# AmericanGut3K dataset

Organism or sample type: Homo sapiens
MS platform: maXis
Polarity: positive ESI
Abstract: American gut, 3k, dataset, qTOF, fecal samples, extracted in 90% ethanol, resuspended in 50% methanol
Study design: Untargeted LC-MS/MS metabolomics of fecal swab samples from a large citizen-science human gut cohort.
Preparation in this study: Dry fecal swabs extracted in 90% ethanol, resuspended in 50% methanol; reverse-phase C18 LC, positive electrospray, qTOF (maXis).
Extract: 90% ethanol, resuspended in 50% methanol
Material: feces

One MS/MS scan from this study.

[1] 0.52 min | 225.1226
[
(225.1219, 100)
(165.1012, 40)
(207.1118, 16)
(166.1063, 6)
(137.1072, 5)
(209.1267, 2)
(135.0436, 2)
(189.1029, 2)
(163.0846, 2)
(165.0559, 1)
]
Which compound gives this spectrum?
Composition C11H17N2O3+; not identified further.
Annotated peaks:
135.0436: C8H7O2+ (loss of C3H10N2O)
137.1072: C8H13N2+ (loss of C3H4O3)
165.1012: C9H13N2O+ (loss of C2H4O2)
207.1118: C11H15N2O2+ (loss of H2O)
225.1219: C11H17N2O3+ (precursor)
